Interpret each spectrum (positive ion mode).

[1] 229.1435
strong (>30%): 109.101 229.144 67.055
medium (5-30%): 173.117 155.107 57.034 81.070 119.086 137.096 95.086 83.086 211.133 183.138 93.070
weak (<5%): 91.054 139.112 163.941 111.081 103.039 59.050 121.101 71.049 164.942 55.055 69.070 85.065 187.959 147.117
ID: The ion is C12H21O4+. tR 6.3 min.
Assigned peaks: 229.144 C12H21O4+ (precursor); 211.133 C12H19O3+ loss of H2O; 183.138 C11H19O2+ loss of CH2O2; 173.117 C9H17O3+ loss of C3H4O; 155.107 C9H15O2+ loss of C3H6O2; 139.112 C9H15O+ loss of C3H6O3; 137.096 C9H13O+ loss of C3H8O3; 119.086 C9H11+; 111.081 C7H11O+; 109.101 C8H13+; 103.039 C4H7O3+; 95.086 C7H11+; 93.070 C7H9+; 91.054 C7H7+; 83.086 C6H11+; 81.070 C6H9+; 67.055 C5H7+; 57.034 C3H5O+

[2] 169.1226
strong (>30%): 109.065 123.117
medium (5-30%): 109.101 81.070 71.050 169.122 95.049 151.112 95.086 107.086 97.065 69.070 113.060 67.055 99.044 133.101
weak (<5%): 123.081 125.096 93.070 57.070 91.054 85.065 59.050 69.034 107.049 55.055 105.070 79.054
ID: The ion is C10H17O2+. tR 6.1 min.
Assigned peaks: 169.122 C10H17O2+ (precursor); 151.112 C10H15O+ loss of H2O; 125.096 C8H13O+ loss of C2H4O; 123.117 C9H15+ loss of CH2O2; 123.081 C8H11O+ loss of C2H6O; 113.060 C6H9O2+ loss of C4H8; 109.101 C8H13+ loss of C2H4O2; 109.065 C7H9O+ loss of C3H8O; 107.086 C8H11+ loss of C2H6O2; 99.044 C5H7O2+ loss of C5H10; 97.065 C6H9O+ loss of C4H8O; 95.086 C7H11+ loss of C3H6O2; 95.049 C6H7O+ loss of C4H10O; 93.070 C7H9+ loss of C3H8O2; 81.070 C6H9+ loss of C4H8O2; 71.050 C4H7O+ loss of C6H10O; 69.070 C5H9+; 67.055 C5H7+

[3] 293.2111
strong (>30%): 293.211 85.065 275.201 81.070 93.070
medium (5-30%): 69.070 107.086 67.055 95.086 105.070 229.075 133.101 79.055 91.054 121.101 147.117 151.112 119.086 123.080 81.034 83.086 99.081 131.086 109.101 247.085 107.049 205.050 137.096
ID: The ion is C18H29O3+. tR 6.0 min.
Assigned peaks: 293.211 C18H29O3+ (precursor); 275.201 C18H27O2+ loss of H2O; 151.112 C10H15O+; 147.117 C11H15+; 137.096 C9H13O+; 131.086 C10H11+; 123.080 C8H11O+; 119.086 C9H11+; 109.101 C8H13+; 107.086 C8H11+; 107.049 C7H7O+; 105.070 C8H9+; 99.081 C6H11O+; 95.086 C7H11+; 93.070 C7H9+; 91.054 C7H7+; 85.065 C5H9O+; 83.086 C6H11+; 81.070 C6H9+; 81.034 C5H5O+; 79.055 C6H7+; 69.070 C5H9+; 67.055 C5H7+

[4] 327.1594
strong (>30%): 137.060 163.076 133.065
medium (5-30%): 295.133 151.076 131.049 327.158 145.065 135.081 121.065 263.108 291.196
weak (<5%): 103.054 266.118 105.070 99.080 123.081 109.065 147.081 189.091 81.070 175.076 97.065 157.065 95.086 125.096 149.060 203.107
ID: The ion is C20H23O4+. tR 6.3 min.
Assigned peaks: 327.158 C20H23O4+ (precursor); 295.133 C19H19O3+ loss of CH4O; 263.108 C18H15O2+ loss of C2H8O2; 163.076 C10H11O2+; 151.076 C9H11O2+; 145.065 C10H9O+; 137.060 C8H9O2+; 135.081 C9H11O+; 133.065 C9H9O+; 131.049 C9H7O+; 121.065 C8H9O+; 105.070 C8H9+; 103.054 C8H7+; 99.080 C6H11O+
Ranked candidates: Secoisolariciresinol, COc1cc(CC(CO)C(CO)Cc2ccc(O)c(OC)c2)ccc1O as [M+H-2H2O]+, p=30%; COc1ccc2c(c1)CC(C1COc3ccc(OC)cc3C1)CO2 as [M+H]+, p=3%; none of these, p=67%

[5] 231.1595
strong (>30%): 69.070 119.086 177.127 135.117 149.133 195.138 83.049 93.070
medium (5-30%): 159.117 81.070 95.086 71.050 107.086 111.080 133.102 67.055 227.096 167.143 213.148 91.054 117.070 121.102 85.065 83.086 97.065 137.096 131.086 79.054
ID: Likely formula C12H22O4 ([M+H]+, ion C12H23O4+). tR 6.5 min.
Assigned peaks: 213.148 C12H21O3+ loss of H2O; 195.138 C12H19O2+ loss of 2 H2O; 177.127 C12H17O+ loss of 3 H2O; 167.143 C11H19O+ loss of CH2O2 + H2O; 159.117 C12H15+ loss of H8O4; 149.133 C11H17+ loss of CH6O4; 137.096 C9H13O+ loss of C3H10O3; 131.086 C10H11+; 119.086 C9H11+; 117.070 C9H9+; 111.080 C7H11O+; 107.086 C8H11+; 97.065 C6H9O+; 95.086 C7H11+; 93.070 C7H9+; 91.054 C7H7+; 85.065 C5H9O+; 83.086 C6H11+; 83.049 C5H7O+; 81.070 C6H9+; 79.054 C6H7+; 71.050 C4H7O+; 69.070 C5H9+; 67.055 C5H7+

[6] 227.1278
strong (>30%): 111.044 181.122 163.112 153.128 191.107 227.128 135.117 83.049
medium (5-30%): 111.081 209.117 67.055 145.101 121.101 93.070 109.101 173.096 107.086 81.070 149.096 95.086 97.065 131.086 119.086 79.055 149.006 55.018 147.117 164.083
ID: The ion is C12H19O4+. tR 6.4 min.
Assigned peaks: 227.128 C12H19O4+ (precursor); 209.117 C12H17O3+ loss of H2O; 191.107 C12H15O2+ loss of 2 H2O; 181.122 C11H17O2+ loss of CH2O2; 173.096 C12H13O+ loss of 3 H2O; 163.112 C11H15O+ loss of CH2O2 + H2O; 153.128 C10H17O+ loss of C2H2O3; 149.096 C10H13O+ loss of C2H6O3; 147.117 C11H15+ loss of CH4O4; 145.101 C11H13+ loss of CH6O4; 131.086 C10H11+ loss of C2H8O4; 119.086 C9H11+; 111.081 C7H11O+; 111.044 C6H7O2+; 109.101 C8H13+; 107.086 C8H11+; 97.065 C6H9O+; 95.086 C7H11+; 93.070 C7H9+; 83.049 C5H7O+; 81.070 C6H9+; 79.055 C6H7+; 67.055 C5H7+; 55.018 C3H3O+

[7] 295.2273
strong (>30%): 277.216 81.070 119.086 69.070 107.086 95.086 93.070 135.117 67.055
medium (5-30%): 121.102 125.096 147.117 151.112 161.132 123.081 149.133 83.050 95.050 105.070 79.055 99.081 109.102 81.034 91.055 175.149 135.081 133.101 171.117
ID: The ion is C18H31O3+. tR 6.8 min.
Assigned peaks: 277.216 C18H29O2+ loss of H2O; 175.149 C13H19+; 161.132 C12H17+; 151.112 C10H15O+; 149.133 C11H17+; 147.117 C11H15+; 135.081 C9H11O+; 125.096 C8H13O+; 123.081 C8H11O+; 119.086 C9H11+; 109.102 C8H13+; 107.086 C8H11+; 105.070 C8H9+; 99.081 C6H11O+; 95.086 C7H11+; 95.050 C6H7O+; 93.070 C7H9+; 91.055 C7H7+; 83.050 C5H7O+; 81.070 C6H9+; 81.034 C5H5O+; 79.055 C6H7+; 69.070 C5H9+; 67.055 C5H7+

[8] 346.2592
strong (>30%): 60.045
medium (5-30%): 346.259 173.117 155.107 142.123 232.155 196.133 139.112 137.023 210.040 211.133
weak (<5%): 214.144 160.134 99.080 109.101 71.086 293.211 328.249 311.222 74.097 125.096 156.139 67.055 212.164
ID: Best ion formula, uncertain: C18H36NO5+. Another ion of the same compound would help confirm this. tR 6.1 min.
Assigned peaks: 346.259 C18H36NO5+ (precursor); 232.155 C11H22NO4+; 214.144 C11H20NO3+; 173.117 C9H17O3+; 160.134 C8H18NO2+; 155.107 C9H15O2+; 142.123 C8H16NO+; 139.112 C9H15O+; 137.023 C7H5O3+; 99.080 C6H11O+; 60.045 C2H6NO+

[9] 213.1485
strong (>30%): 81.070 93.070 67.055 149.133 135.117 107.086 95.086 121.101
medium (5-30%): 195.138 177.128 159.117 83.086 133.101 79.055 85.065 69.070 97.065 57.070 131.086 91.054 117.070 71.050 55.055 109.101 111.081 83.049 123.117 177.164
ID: The ion is C12H21O3+. tR 6.4 min.
Assigned peaks: 195.138 C12H19O2+ loss of H2O; 177.128 C12H17O+ loss of 2 H2O; 159.117 C12H15+ loss of 3 H2O; 149.133 C11H17+ loss of CH2O2 + H2O; 131.086 C10H11+ loss of C2H10O3; 123.117 C9H15+ loss of C3H6O3; 117.070 C9H9+ loss of C3H12O3; 111.081 C7H11O+; 109.101 C8H13+; 107.086 C8H11+; 97.065 C6H9O+; 95.086 C7H11+; 93.070 C7H9+; 91.054 C7H7+; 85.065 C5H9O+; 83.086 C6H11+; 83.049 C5H7O+; 81.070 C6H9+; 79.055 C6H7+; 71.050 C4H7O+; 69.070 C5H9+; 67.055 C5H7+; 57.070 C4H9+; 55.055 C4H7+

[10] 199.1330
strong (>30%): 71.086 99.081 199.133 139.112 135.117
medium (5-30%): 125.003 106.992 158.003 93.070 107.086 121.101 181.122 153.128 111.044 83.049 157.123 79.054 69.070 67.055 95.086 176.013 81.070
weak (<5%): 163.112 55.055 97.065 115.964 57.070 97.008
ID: The ion is C11H19O3+. tR 6.7 min.
Assigned peaks: 199.133 C11H19O3+ (precursor); 181.122 C11H17O2+ loss of H2O; 163.112 C11H15O+ loss of 2 H2O; 157.123 C9H17O2+ loss of C2H2O; 153.128 C10H17O+ loss of CH2O2; 139.112 C9H15O+ loss of C2H4O2; 111.044 C6H7O2+ loss of C5H12O; 107.086 C8H11+ loss of C3H8O3; 99.081 C6H11O+; 97.065 C6H9O+; 95.086 C7H11+; 93.070 C7H9+; 83.049 C5H7O+; 81.070 C6H9+; 79.054 C6H7+; 71.086 C5H11+; 69.070 C5H9+; 67.055 C5H7+; 55.055 C4H7+

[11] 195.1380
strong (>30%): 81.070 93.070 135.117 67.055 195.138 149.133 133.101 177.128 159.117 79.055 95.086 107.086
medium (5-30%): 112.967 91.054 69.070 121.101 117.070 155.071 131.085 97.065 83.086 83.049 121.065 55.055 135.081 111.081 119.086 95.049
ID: The ion is C12H19O2+. Co-elutes with scan 9, which gives this ion as a fragment: possibly formed in the source. tR 6.4 min.
Assigned peaks: 195.138 C12H19O2+ (precursor); 177.128 C12H17O+ loss of H2O; 159.117 C12H15+ loss of 2 H2O; 149.133 C11H17+ loss of CH2O2; 135.081 C9H11O+ loss of C3H8O; 131.085 C10H11+ loss of C2H8O2; 121.065 C8H9O+ loss of C4H10O; 119.086 C9H11+ loss of C3H8O2; 117.070 C9H9+ loss of C3H10O2; 111.081 C7H11O+ loss of C5H8O; 107.086 C8H11+ loss of C4H8O2; 97.065 C6H9O+ loss of C6H10O; 95.086 C7H11+; 95.049 C6H7O+; 93.070 C7H9+; 91.054 C7H7+; 83.086 C6H11+; 83.049 C5H7O+; 81.070 C6H9+; 79.055 C6H7+; 69.070 C5H9+; 67.055 C5H7+; 55.055 C4H7+

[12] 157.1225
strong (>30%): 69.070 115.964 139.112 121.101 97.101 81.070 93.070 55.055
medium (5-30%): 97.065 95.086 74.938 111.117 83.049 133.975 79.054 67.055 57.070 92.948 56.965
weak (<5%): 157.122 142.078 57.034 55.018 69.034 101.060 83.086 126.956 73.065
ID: Likely formula C9H16O2 ([M+H]+, ion C9H17O2+). tR 6.6 min.
Assigned peaks: 157.122 C9H17O2+ (precursor); 139.112 C9H15O+ loss of H2O; 111.117 C8H15+ loss of CH2O2; 97.101 C7H13+ loss of C2H4O2; 97.065 C6H9O+ loss of C3H8O; 95.086 C7H11+ loss of C2H6O2; 93.070 C7H9+ loss of C2H8O2; 83.049 C5H7O+ loss of C4H10O; 81.070 C6H9+ loss of C3H8O2; 79.054 C6H7+ loss of C3H10O2; 69.070 C5H9+ loss of C4H8O2; 67.055 C5H7+ loss of C4H10O2; 57.070 C4H9+; 55.055 C4H7+
Ranked candidates for C9H16O2 [M+H]+: Delta-nonalactone, CCCCC1CCCC(=O)O1, p=10%; Allyl hexanoate, C=CCOC(=O)CCCCC, p=8%; Hept-trans-2-en-1-yl acetate, CCCCC=CCOC(C)=O, p=6%; 8-ethyloxocan-2-one, CCC1CCCCCC(=O)O1, p=6%; -Nonanolactone, CCCCCC1CCC(=O)O1, p=5%; none of these, p=65%

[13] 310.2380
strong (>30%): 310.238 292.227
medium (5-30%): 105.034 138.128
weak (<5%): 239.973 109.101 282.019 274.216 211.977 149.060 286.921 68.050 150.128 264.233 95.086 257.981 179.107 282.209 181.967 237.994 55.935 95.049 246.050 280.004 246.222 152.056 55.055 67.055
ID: The ion is C18H32NO3+. tR 6.1 min.
Assigned peaks: 310.238 C18H32NO3+ (precursor); 292.227 C18H30NO2+ loss of H2O; 138.128 C9H16N+; 105.034 C7H5O+

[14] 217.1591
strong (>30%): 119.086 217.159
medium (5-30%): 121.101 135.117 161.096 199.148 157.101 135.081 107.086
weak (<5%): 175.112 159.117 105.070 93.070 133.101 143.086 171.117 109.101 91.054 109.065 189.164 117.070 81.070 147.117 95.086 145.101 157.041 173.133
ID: The ion is C15H21O+. Likely class: Prenol lipids. tR 6.6 min.
Assigned peaks: 217.159 C15H21O+ (precursor); 199.148 C15H19+ loss of H2O; 175.112 C12H15O+ loss of C3H6; 161.096 C11H13O+ loss of C4H8; 157.101 C12H13+ loss of C3H8O; 135.081 C9H11O+ loss of C6H10; 119.086 C9H11+ loss of C6H10O; 107.086 C8H11+

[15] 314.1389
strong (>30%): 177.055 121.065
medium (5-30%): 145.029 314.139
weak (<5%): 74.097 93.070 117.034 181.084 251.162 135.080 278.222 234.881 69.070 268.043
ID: The ion is C18H20NO4+. Likely class: Phenols. tR 6.4 min.
Assigned peaks: 314.139 C18H20NO4+ (precursor); 177.055 C10H9O3+; 145.029 C9H5O2+; 121.065 C8H9O+

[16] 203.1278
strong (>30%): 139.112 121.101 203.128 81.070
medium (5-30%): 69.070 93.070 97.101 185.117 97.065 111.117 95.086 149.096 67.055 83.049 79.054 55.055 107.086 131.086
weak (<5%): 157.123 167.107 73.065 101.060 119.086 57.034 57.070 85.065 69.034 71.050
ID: Level 2: Sebacic acid | C10H18O4 | [M+H]+ | O=C(O)CCCCCCCCC(=O)O Lipid shorthand: FA 10:1;O2. Class: Lipids and lipid-like molecules / Fatty Acyls. tR 6.8 min.
Assigned peaks: 203.128 C10H19O4+ (precursor); 149.096 C10H13O+ loss of 3 H2O; 139.112 C9H15O+ loss of CH2O2 + H2O; 131.086 C10H11+ loss of H8O4; 111.117 C8H15+ loss of C2H4O4; 107.086 C8H11+ loss of C2H8O4; 97.101 C7H13+; 97.065 C6H9O+; 95.086 C7H11+; 93.070 C7H9+; 83.049 C5H7O+; 81.070 C6H9+; 79.054 C6H7+; 69.070 C5H9+; 67.055 C5H7+; 55.055 C4H7+

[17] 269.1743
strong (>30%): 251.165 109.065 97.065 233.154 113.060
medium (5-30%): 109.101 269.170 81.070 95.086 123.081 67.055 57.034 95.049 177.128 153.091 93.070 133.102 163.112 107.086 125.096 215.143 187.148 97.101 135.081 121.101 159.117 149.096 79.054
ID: The ion is C15H25O4+. tR 6.6 min.
Assigned peaks: 251.165 C15H23O3+ loss of H2O; 233.154 C15H21O2+ loss of 2 H2O; 215.143 C15H19O+ loss of 3 H2O; 187.148 C14H19+ loss of CH6O4; 177.128 C12H17O+ loss of C3H8O3; 163.112 C11H15O+; 159.117 C12H15+; 153.091 C9H13O2+; 149.096 C10H13O+; 135.081 C9H11O+; 125.096 C8H13O+; 123.081 C8H11O+; 113.060 C6H9O2+; 109.101 C8H13+; 109.065 C7H9O+; 107.086 C8H11+; 97.101 C7H13+; 97.065 C6H9O+; 95.086 C7H11+; 95.049 C6H7O+; 93.070 C7H9+; 81.070 C6H9+; 79.054 C6H7+; 67.055 C5H7+; 57.034 C3H5O+

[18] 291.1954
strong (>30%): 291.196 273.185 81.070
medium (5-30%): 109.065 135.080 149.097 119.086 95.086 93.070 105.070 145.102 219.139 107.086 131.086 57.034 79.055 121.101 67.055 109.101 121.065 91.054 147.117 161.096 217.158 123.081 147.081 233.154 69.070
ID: The ion is C18H27O3+. tR 6.7 min.
Assigned peaks: 291.196 C18H27O3+ (precursor); 273.185 C18H25O2+ loss of H2O; 233.154 C15H21O2+ loss of C3H6O; 219.139 C14H19O2+ loss of C4H8O; 217.158 C15H21O+ loss of C3H6O2; 161.096 C11H13O+; 149.097 C10H13O+; 147.117 C11H15+; 147.081 C10H11O+; 145.102 C11H13+; 135.080 C9H11O+; 131.086 C10H11+; 123.081 C8H11O+; 121.065 C8H9O+; 119.086 C9H11+; 109.101 C8H13+; 109.065 C7H9O+; 107.086 C8H11+; 105.070 C8H9+; 95.086 C7H11+; 93.070 C7H9+; 91.054 C7H7+; 81.070 C6H9+; 79.055 C6H7+; 69.070 C5H9+; 67.055 C5H7+; 57.034 C3H5O+

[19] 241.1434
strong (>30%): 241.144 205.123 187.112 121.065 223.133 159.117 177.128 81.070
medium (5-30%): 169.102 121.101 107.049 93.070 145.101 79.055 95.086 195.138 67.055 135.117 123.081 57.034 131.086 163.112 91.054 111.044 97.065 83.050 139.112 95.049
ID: Likely formula C13H20O4 ([M+H]+, ion C13H21O4+). tR 6.3 min.
Assigned peaks: 241.144 C13H21O4+ (precursor); 223.133 C13H19O3+ loss of H2O; 205.123 C13H17O2+ loss of 2 H2O; 195.138 C12H19O2+ loss of CH2O2; 187.112 C13H15O+ loss of 3 H2O; 177.128 C12H17O+ loss of CH2O2 + H2O; 169.102 C13H13+ loss of H8O4; 163.112 C11H15O+ loss of C2H6O3; 159.117 C12H15+ loss of CH6O4; 145.101 C11H13+ loss of C2H8O4; 139.112 C9H15O+; 131.086 C10H11+; 123.081 C8H11O+; 121.065 C8H9O+; 111.044 C6H7O2+; 107.049 C7H7O+; 97.065 C6H9O+; 95.086 C7H11+; 95.049 C6H7O+; 93.070 C7H9+; 91.054 C7H7+; 83.050 C5H7O+; 81.070 C6H9+; 79.055 C6H7+; 67.055 C5H7+; 57.034 C3H5O+

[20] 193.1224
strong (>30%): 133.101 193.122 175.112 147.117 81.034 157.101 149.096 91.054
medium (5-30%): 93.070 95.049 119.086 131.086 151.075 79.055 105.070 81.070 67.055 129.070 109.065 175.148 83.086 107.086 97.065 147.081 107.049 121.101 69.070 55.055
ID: The ion is C12H17O2+. tR 6.6 min.
Assigned peaks: 193.122 C12H17O2+ (precursor); 175.112 C12H15O+ loss of H2O; 157.101 C12H13+ loss of 2 H2O; 151.075 C9H11O2+ loss of C3H6; 149.096 C10H13O+ loss of C2H4O; 147.117 C11H15+ loss of CH2O2; 147.081 C10H11O+ loss of C2H6O; 131.086 C10H11+ loss of C2H6O2; 129.070 C10H9+ loss of C2H8O2; 119.086 C9H11+ loss of C3H6O2; 109.065 C7H9O+ loss of C5H8O; 107.086 C8H11+ loss of C4H6O2; 107.049 C7H7O+ loss of C5H10O; 105.070 C8H9+ loss of C4H8O2; 97.065 C6H9O+ loss of C6H8O; 95.049 C6H7O+ loss of C6H10O; 93.070 C7H9+; 91.054 C7H7+; 83.086 C6H11+; 81.070 C6H9+; 81.034 C5H5O+; 79.055 C6H7+; 69.070 C5H9+; 67.055 C5H7+; 55.055 C4H7+

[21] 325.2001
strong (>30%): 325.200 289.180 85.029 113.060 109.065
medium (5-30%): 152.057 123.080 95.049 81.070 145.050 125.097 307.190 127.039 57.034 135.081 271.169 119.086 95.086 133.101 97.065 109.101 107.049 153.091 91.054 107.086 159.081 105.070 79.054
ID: The ion is C18H29O5+. tR 6.6 min.
Assigned peaks: 325.200 C18H29O5+ (precursor); 307.190 C18H27O4+ loss of H2O; 289.180 C18H25O3+ loss of 2 H2O; 271.169 C18H23O2+ loss of 3 H2O; 159.081 C11H11O+; 153.091 C9H13O2+; 145.050 C6H9O4+; 135.081 C9H11O+; 127.039 C6H7O3+; 125.097 C8H13O+; 123.080 C8H11O+; 119.086 C9H11+; 113.060 C6H9O2+; 109.101 C8H13+; 109.065 C7H9O+; 107.086 C8H11+; 107.049 C7H7O+; 105.070 C8H9+; 97.065 C6H9O+; 95.086 C7H11+; 95.049 C6H7O+; 91.054 C7H7+; 85.029 C4H5O2+; 81.070 C6H9+; 79.054 C6H7+; 57.034 C3H5O+

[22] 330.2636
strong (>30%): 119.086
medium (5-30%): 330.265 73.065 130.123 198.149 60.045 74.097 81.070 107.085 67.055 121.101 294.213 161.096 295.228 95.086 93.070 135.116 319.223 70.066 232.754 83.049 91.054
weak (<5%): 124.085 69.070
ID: The ion is C18H36NO4+. tR 6.7 min.
Assigned peaks: 330.265 C18H36NO4+ (precursor); 295.228 C18H31O3+ loss of H2O + NH3; 198.149 C11H20NO2+; 161.096 C11H13O+; 119.086 C9H11+; 107.085 C8H11+; 95.086 C7H11+; 93.070 C7H9+; 91.054 C7H7+; 83.049 C5H7O+; 81.070 C6H9+; 73.065 C4H9O+; 69.070 C5H9+; 67.055 C5H7+

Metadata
Acquired on: Q Exactive
Sample metadata: material: Pickles; method: reverse phase C18, positive ESI, Q Exactive; extract: methanol-water 1:1
Data set: Burger ingredients common human diet
